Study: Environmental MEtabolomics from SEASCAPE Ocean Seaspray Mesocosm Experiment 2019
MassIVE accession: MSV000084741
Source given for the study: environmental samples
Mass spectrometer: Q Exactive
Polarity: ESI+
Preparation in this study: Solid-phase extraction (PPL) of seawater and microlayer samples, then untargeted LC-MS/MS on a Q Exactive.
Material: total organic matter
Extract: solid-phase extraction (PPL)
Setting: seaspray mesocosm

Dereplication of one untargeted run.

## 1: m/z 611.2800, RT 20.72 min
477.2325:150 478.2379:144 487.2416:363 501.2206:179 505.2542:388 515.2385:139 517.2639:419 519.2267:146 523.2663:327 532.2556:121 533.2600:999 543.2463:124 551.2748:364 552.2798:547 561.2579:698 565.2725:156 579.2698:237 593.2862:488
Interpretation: Not annotated.

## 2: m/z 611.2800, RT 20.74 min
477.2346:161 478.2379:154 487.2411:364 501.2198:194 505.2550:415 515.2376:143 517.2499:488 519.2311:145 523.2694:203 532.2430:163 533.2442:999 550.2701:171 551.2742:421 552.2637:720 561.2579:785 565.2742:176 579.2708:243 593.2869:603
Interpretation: Unknown.

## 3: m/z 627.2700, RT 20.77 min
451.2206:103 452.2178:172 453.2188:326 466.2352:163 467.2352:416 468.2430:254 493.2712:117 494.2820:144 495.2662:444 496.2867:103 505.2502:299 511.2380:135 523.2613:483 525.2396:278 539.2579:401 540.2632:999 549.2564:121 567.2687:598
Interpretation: No confident match or formula.

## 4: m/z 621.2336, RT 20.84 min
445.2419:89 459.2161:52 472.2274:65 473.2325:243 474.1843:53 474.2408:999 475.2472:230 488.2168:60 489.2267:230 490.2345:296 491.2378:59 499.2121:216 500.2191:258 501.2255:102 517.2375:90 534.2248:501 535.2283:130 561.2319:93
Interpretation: No annotation.

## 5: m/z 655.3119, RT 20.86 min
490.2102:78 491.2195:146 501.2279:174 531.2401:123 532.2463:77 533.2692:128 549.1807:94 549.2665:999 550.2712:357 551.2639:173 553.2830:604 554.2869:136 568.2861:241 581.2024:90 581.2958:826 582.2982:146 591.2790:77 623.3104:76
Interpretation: Not annotated.

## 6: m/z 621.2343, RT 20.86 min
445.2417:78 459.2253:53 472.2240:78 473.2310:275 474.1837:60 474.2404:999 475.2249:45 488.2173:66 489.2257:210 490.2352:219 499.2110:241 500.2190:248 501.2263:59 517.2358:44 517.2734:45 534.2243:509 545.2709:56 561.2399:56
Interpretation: No annotation.

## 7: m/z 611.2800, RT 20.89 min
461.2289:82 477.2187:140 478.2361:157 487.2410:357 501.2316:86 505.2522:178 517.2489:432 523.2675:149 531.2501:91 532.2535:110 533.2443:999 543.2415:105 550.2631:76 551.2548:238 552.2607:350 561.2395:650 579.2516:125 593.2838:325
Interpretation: No annotation.

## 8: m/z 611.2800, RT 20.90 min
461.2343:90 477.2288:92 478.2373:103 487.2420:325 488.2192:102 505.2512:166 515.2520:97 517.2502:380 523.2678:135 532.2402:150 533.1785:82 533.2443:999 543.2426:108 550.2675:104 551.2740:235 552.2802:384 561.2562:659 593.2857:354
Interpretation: Unassigned.

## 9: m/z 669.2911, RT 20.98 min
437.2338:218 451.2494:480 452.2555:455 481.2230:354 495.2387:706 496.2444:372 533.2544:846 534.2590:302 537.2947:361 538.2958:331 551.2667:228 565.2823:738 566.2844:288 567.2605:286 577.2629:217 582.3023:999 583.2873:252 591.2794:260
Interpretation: Unassigned.

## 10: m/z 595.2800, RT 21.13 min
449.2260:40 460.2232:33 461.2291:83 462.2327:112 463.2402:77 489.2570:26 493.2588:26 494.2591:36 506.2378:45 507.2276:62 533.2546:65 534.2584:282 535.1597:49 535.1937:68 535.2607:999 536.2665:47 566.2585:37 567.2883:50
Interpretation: No confident match or formula.

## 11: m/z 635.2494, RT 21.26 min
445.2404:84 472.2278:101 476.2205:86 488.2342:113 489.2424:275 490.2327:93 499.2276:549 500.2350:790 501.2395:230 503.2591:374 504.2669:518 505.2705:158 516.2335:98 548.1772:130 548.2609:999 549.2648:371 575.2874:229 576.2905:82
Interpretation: No annotation.

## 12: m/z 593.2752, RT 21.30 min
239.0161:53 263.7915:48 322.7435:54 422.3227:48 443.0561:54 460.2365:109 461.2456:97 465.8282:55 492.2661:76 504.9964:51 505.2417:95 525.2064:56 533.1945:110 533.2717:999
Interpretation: No confident match or formula.

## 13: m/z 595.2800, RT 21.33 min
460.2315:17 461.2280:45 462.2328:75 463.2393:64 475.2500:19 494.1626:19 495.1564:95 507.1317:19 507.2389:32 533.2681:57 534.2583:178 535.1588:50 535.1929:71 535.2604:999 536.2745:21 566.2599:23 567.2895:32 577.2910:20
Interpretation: Unassigned.

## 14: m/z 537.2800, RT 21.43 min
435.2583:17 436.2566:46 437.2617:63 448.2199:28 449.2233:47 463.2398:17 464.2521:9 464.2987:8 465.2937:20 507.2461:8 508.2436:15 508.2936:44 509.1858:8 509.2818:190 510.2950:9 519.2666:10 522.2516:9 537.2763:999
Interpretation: Unknown.

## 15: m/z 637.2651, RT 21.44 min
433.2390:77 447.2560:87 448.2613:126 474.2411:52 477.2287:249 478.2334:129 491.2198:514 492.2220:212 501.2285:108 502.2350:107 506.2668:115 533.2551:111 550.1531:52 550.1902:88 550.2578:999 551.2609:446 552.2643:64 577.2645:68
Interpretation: No confident match or formula.

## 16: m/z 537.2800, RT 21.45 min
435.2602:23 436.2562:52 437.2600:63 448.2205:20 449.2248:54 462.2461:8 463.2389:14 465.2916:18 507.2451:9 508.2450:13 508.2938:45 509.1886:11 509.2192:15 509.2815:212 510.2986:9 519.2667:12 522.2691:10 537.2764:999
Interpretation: Unknown.

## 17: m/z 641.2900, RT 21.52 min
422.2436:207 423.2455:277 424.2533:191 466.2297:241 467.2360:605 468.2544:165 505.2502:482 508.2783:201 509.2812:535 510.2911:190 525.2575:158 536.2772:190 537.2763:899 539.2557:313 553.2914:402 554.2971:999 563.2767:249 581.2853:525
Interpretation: Not annotated.

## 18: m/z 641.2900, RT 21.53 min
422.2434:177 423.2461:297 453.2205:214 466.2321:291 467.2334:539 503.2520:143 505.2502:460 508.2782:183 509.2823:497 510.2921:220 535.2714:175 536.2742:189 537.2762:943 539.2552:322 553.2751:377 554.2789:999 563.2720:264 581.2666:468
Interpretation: No confident match or formula.

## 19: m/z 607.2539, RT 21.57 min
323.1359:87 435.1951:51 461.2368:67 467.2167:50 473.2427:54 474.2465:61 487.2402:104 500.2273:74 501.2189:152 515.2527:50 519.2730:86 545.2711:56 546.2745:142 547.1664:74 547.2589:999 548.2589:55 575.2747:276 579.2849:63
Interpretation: No annotation.

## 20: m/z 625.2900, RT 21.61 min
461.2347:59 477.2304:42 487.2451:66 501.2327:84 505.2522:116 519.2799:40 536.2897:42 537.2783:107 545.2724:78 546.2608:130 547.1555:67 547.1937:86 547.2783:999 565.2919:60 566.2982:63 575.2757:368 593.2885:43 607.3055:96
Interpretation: Not annotated.

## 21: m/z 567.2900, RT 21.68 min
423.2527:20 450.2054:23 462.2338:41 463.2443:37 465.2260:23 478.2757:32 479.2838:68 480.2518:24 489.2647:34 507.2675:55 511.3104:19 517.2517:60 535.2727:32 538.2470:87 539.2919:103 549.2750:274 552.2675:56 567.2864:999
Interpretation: Unassigned.

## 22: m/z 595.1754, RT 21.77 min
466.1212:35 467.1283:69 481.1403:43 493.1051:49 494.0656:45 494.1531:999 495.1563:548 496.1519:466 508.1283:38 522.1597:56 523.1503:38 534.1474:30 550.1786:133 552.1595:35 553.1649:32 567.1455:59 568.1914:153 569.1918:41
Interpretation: Unassigned.

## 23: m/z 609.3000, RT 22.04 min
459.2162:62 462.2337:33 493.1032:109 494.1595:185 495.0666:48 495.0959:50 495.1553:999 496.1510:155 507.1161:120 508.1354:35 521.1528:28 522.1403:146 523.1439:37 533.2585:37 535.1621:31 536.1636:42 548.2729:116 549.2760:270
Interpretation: No confident match or formula.

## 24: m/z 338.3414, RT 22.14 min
69.0697:551[C5H9+] 71.0854:301[C5H11+] 81.0697:422[C6H9+] 83.0854:877[C6H11+] 95.0854:560[C7H11+] 97.1010:999[C7H13+] 100.0755:369[C5H10NO+] 109.1011:403[C8H13+] 111.0804:362[C7H11O+] 111.1167:504[C8H15+] 114.0913:556[C6H12NO+] 121.1011:445[C9H13+] 128.1070:325[C7H14NO+] 135.1169:577[C10H15+] 149.1326:413[C11H17+ (C11H27NO lost)] 303.3048:377[C22H39+ (H2O + NH3 lost)] 321.3150:294[C22H41O+ (NH3 lost)] 338.3419:579[C22H44NO+ (precursor)]
Interpretation: Lipid FA 22:1 amide (C22H43NO, [M+H]+), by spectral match.

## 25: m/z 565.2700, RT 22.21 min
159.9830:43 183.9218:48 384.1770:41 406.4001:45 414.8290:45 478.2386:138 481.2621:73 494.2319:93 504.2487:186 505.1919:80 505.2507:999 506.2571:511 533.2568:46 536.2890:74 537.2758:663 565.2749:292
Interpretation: Not annotated.

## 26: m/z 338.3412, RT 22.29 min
69.0697:499[C5H9+] 71.0852:305[C5H11+] 81.0697:364[C6H9+] 83.0853:844[C6H11+] 95.0852:520[C7H11+] 97.0645:297[C6H9O+] 97.1010:999[C7H13+] 100.0754:381[C5H10NO+] 109.1011:407[C8H13+] 111.1166:442[C8H15+] 114.0911:465[C6H12NO+] 121.1009:463[C9H13+] 128.1071:317[C7H14NO+] 135.1168:691[C10H15+] 149.1324:456[C11H17+ (C11H27NO lost)] 303.3046:510[C22H39+ (H2O + NH3 lost)] 321.3152:354[C22H41O+ (NH3 lost)] 338.3415:500[C22H44NO+ (precursor)]
Interpretation: Lipid FA 22:1 amide (C22H43NO, [M+H]+), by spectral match. Double-bond position and branching are not determined.

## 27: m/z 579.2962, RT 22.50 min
407.2231:130[C27H27N4+ (C8H12O4 lost)] 421.2386:220 422.2454:333 423.2487:76 450.2788:80[C32H36NO+ (C3H3N3O3 lost)] 463.2108:39 475.2113:42[C30H27N4O2+ (C5H12O2 lost)] 476.2169:107 477.2270:188[C30H29N4O2+ (C5H10O2 lost)] 478.2335:81 504.2499:94 508.2847:105[C34H38NO3+ (CHN3O lost)] 536.2847:46 547.2689:51[C34H35N4O3+ (CH4O lost)] 564.1634:46 564.2013:78 564.2729:999[C34H36N4O4+•] 565.2758:358
Interpretation: Likely formula C35H38N4O4 ([M+H]+, ion C35H39N4O4+). Confidence 0.91.
Structure candidates for C35H38N4O4 [M+H]+, most likely first: CCC1=C(C)C2=NC1=CC1=C(C)C3=C(O)CC(=C4NC(=C(C)C5=NC(=C2)C(C(C)=O)=C5C)C(C)C4CCC(=O)OC)C3=N1, p=0.12; CCC(O)=C1C2=NC(=C1C)C=C1NC(=C3CC(=O)C4=C(C)C(=CC5=NC(=C2)C(C)=C5CC)N=C34)C(CCC(=O)OC)C1C, p=0.06; something else, p=0.82

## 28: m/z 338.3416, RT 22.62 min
69.0695:476[C5H9+] 81.0695:468[C6H9+] 83.0852:852[C6H11+] 95.0852:653[C7H11+] 97.0643:373[C6H9O+] 97.1010:999[C7H13+] 100.0751:337[C5H10NO+] 109.1010:568[C8H13+] 111.1167:485[C8H15+] 114.0911:505[C6H12NO+] 121.1009:563[C9H13+] 128.1073:402[C7H14NO+] 135.1164:631[C10H15+] 139.1113:351[C9H15O+ (C13H29N lost)] 149.1320:540[C11H17+ (C11H27NO lost)] 303.3049:496[C22H39+ (H2O + NH3 lost)] 321.3166:359 338.3406:885[C22H44NO+ (precursor)]
Interpretation: Lipid FA 22:1 amide (C22H43NO, [M+H]+), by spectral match.

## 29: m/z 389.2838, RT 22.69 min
69.0697:210[C5H9+] 83.0854:74[C6H11+] 105.0697:18[C8H9+] 155.0855:19[C12H11+] 181.1013:27[C14H13+] 205.1017:19[C16H13+ (C12H24O lost)] 209.1324:34[C16H17+ (C12H20O lost)] 221.1324:30[C17H17+ (C11H20O lost)] 223.1483:19[C17H19+ (C11H18O lost)] 232.1246:20 237.1281:23[C17H17O+ (C11H20 lost)] 245.1327:22[C19H17+ (C9H20O lost)] 247.1482:85[C19H19+ (C9H18O lost)] 249.1275:131[C18H17O+ (C10H20 lost)] 263.1432:84[C19H19O+ (C9H18 lost)] 264.1510:280[C19H20O+•] 265.1586:134[C19H21O+ (C9H16 lost)] 389.2841:999[C28H37O+ (precursor)]
Interpretation: Precursor ion composition C28H37O+; no structure assigned.
